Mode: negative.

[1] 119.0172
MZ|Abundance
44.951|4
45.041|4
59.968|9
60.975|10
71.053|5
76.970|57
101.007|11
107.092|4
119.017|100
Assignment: Ion formula probably C4H7O2S-. Likely class: Sulfonyls. tR 17.5 min. Collision energy 77.
Peak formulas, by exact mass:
119.017: C4H7O2S- (precursor)
101.007: C4H5OS- loss of H2O
76.970: CHO2S- loss of C3H6
60.975: CHOS- loss of C3H6O

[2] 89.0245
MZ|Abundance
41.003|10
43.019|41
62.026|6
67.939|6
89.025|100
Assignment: Ion formula C3H5O3-; adduct and structure open. tR 17.4 min. Collision energy 77.
Peak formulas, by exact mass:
89.025: C3H5O3- (precursor)
43.019: C2H3O- loss of CH2O2
41.003: C2HO- loss of CH4O2

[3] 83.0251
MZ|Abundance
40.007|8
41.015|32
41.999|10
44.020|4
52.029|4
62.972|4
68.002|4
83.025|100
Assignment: C3H3N2O-; most likely C3H4N2O as [M-H]-. No structure assigned. tR 17.5 min. Collision energy 77.
Peak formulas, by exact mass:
83.025: C3H3N2O- (precursor)
68.002: C2N2O-•
41.999: CNO- loss of C2H3N
Candidates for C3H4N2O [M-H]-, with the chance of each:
N-cyanoacetamide, CC(=O)NC#N: 0.30
not listed: 0.70

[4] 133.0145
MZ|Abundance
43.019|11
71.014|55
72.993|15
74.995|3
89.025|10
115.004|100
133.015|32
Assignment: Putatively Malic acid (C4H6O5, [M-H]-): OC(=O)CC(O)C(=O)O. Belongs to Organic acids and derivatives / Hydroxy acids and derivatives. tR 17.5 min. Collision energy 77.
Peak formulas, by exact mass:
133.015: C4H5O5- (precursor)
115.004: C4H3O4- loss of H2O
89.025: C3H5O3- loss of CO2
72.993: C2HO3- loss of C2H4O2
71.014: C3H3O2- loss of CH2O3
43.019: C2H3O- loss of C2H2O4

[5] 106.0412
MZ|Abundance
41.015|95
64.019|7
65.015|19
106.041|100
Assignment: C5H4N3-; most likely C5H5N3 as [M-H]-. No structure assigned. tR 17.4 min. Collision energy 77.
Peak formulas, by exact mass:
106.041: C5H4N3- (precursor)
65.015: C3HN2- loss of C2H3N
64.019: C4H2N- loss of CH2N2
Candidates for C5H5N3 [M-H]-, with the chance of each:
5-ethynyl-1H-imidazol-2-amine, C#Cc1cnc(N)[nH]1: 0.10
CC(CC#N)=NC#N (in silico): 0.04
not listed: 0.86

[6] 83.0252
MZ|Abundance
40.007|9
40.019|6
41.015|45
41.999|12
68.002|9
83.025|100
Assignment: C3H3N2O-; most likely C3H4N2O as [M-H]-. No structure assigned. tR 17.4 min. Collision energy 77.
Peak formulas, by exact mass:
83.025: C3H3N2O- (precursor)
68.002: C2N2O-•
41.999: CNO- loss of C2H3N
40.019: C2H2N- loss of HNCO
Candidates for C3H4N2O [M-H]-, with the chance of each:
N-cyanoacetamide, CC(=O)NC#N: 0.31
not listed: 0.69

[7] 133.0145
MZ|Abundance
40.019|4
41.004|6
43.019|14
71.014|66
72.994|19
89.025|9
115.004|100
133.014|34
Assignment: [M-H]- of Malic acid (C4H6O5); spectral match. O=C(O)CC(O)C(=O)O. Belongs to Organic acids and derivatives > Hydroxy acids and derivatives. tR 17.5 min. Collision energy 77.
Peak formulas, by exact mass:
133.014: C4H5O5- (precursor)
115.004: C4H3O4- loss of H2O
89.025: C3H5O3- loss of CO2
72.994: C2HO3- loss of C2H4O2
71.014: C3H3O2- loss of CH2O3
43.019: C2H3O- loss of C2H2O4
41.004: C2HO- loss of C2H4O4

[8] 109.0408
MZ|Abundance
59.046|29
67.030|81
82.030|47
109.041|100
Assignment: C5H5N2O-; most likely C5H6N2O as [M-H]-. No structure assigned. tR 17.5 min. Collision energy 77.
Peak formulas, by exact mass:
109.041: C5H5N2O- (precursor)
82.030: C4H4NO- loss of HCN
67.030: C3H3N2- loss of C2H2O
Candidates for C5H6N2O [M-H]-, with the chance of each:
1-Acetylimidazole, CC(=O)n1ccnc1: 0.30
N-(1-cyanoethenyl)acetamide, C=C(C#N)NC(C)=O: 0.06
not listed: 0.64

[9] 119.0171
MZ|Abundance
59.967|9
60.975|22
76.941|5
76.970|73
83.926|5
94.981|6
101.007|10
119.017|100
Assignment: Ion formula probably C4H7O2S-. Likely class: Sulfonyls. tR 17.5 min. Collision energy 77.
Peak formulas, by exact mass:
119.017: C4H7O2S- (precursor)
101.007: C4H5OS- loss of H2O
76.970: CHO2S- loss of C3H6
60.975: CHOS- loss of C3H6O

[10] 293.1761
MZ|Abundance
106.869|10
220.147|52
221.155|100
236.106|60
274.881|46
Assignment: Ion formula C17H25O4-; adduct and structure open. tR 17.5 min. Collision energy 77.
Peak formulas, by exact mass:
236.106: C13H16O4-•
221.155: C14H21O2- loss of C3H4O2
220.147: C14H20O2-•

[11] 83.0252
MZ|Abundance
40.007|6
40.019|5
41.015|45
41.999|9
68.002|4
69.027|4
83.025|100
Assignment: C3H3N2O-; most likely C3H4N2O as [M-H]-. No structure assigned. tR 17.5 min. Collision energy 77.
Peak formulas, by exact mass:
83.025: C3H3N2O- (precursor)
41.999: CNO- loss of C2H3N
40.019: C2H2N- loss of HNCO
Candidates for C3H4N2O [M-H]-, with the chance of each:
N-cyanoacetamide, CC(=O)NC#N: 0.31
not listed: 0.69

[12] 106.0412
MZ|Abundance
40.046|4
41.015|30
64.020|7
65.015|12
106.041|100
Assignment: Ion formula C5H4N3-; adduct and structure open. tR 17.5 min. Collision energy 77.
Peak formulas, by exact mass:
106.041: C5H4N3- (precursor)
65.015: C3HN2- loss of C2H3N
64.020: C4H2N- loss of CH2N2

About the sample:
Organism or sample type: Escherichia coli
Instrument: Thermo Orbitrap Exploris 240
Strain: clinical isolate
Dose: 4x MIC
Time: 4 h
Material: bacterial cell pellet
Title: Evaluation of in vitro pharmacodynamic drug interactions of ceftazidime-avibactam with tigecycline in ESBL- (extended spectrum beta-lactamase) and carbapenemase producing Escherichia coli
